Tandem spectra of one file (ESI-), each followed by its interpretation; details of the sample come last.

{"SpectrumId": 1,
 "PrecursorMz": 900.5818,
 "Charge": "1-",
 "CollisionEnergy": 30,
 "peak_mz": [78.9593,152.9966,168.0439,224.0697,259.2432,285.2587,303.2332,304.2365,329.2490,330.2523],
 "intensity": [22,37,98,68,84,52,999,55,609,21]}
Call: Ion C51H83NO10P-, likely [M+HCOO]- of C50H82NO8P; structure open. Confidence 0.96. RT 16.5 min.
Fragment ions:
168.0439: C4H11NO4P-
224.0697: C7H15NO5P-
259.2432: C19H31-
285.2587: C21H33-
303.2332: C20H31O2-
329.2490: C22H33O2-

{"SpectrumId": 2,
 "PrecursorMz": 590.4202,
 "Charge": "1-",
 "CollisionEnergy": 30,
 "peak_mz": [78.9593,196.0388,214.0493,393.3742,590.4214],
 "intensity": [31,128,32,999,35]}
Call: Composition C31H61NO7P-; not identified further. Confidence 0.99. RT 16.5 min.
Fragment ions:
196.0388: C5H11NO5P-
393.3742: C26H49O2- (C5H12NO5P lost)
590.4214: C31H61NO7P- precursor

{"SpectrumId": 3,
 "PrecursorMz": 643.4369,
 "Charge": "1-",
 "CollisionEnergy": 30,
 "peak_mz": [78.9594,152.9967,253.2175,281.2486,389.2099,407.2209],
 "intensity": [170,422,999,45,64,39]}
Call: [M-H]- of PA 16:1_16:1, C35H65O8P (rule-based lipid annotation). Chain lengths come from the fragments; sn-positions and double-bond positions are open. RT 16.6 min.
Fragment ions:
78.9594: O3P-
152.9967: C3H6O5P-
253.2175: C16H29O2-
281.2486: C18H33O2-
389.2099: C19H34O6P-

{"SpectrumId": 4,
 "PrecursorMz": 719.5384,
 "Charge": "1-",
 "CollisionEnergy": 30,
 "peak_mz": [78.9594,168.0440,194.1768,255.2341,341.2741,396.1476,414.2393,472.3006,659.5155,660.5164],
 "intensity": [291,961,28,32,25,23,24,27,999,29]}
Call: sphingomyelin; SM 32:1;O2; C37H75N2O6P; [M+HCOO]-. Sum composition; the individual chains are not resolved. RT 16.5 min.
Fragment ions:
78.9594: O3P-
168.0440: C4H11NO4P-
659.5155: C36H72N2O6P- (C2H4O2 lost)

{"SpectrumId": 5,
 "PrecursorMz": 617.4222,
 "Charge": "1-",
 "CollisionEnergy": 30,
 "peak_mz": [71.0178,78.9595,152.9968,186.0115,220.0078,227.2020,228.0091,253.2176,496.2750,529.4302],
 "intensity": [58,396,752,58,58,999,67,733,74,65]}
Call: phosphatidic acid; PA 14:0_16:1; C33H63O8P; [M-H]-. RT 16.6 min.
Fragment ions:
78.9595: O3P-
152.9968: C3H6O5P-
227.2020: C14H27O2-
253.2176: C16H29O2-

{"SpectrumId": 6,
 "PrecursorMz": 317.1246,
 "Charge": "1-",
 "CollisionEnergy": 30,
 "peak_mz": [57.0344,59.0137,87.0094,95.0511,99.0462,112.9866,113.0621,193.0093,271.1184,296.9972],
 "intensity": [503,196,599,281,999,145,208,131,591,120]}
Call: Composition C14H21O8-; not identified further. Confidence 0.94. RT 16.6 min.
Fragment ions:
57.0344: C3H5O-
59.0137: C2H3O2-
87.0094: C3H3O3-
95.0511: C6H7O-
99.0462: C5H7O2-
271.1184: C13H19O6- (CH2O2 lost)

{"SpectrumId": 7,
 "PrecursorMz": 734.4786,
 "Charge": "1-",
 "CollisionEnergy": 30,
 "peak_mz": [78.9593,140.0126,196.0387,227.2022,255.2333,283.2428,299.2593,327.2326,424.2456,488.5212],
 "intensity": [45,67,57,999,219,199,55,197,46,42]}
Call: Level 3: PE 14:0_22:6 | C41H70NO8P | [M-H]-. Chain lengths come from the fragments; sn-positions and double-bond positions are open. RT 16.4 min.
Fragment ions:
78.9593: O3P-
140.0126: C2H7NO4P-
196.0387: C5H11NO5P-
227.2022: C14H27O2-
255.2333: C16H31O2-
283.2428: C21H31-
299.2593: C18H35O3-
327.2326: C22H31O2-

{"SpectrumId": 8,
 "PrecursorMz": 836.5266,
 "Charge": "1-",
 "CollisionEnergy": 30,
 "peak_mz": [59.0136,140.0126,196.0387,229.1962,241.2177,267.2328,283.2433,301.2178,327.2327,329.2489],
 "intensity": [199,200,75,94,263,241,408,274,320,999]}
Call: Level 3: PE 22:5_22:6 | C49H76NO8P | [M-H]-. RT 16.4 min.
Fragment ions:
59.0136: C2H3O2-
140.0126: C2H7NO4P-
196.0387: C5H11NO5P-
229.1962: C17H25-
241.2177: C15H29O2-
267.2328: C17H31O2-
283.2433: C21H31-
301.2178: C20H29O2-
327.2327: C22H31O2-
329.2489: C22H33O2-

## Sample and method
Species: Homo sapiens
Instrument: Thermo Q Exactive Orbitrap
Preparation in this study: Cells scraped, lipids extracted with methanol/MTBE/water, upper phase dried; reversed-phase C18 LC on Thermo Q Exactive Orbitrap with positive/negative polarity switching.
Extract: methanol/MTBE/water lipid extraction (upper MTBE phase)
Material: pancreatic cancer cells
Strain: MiaPaCa-2
Run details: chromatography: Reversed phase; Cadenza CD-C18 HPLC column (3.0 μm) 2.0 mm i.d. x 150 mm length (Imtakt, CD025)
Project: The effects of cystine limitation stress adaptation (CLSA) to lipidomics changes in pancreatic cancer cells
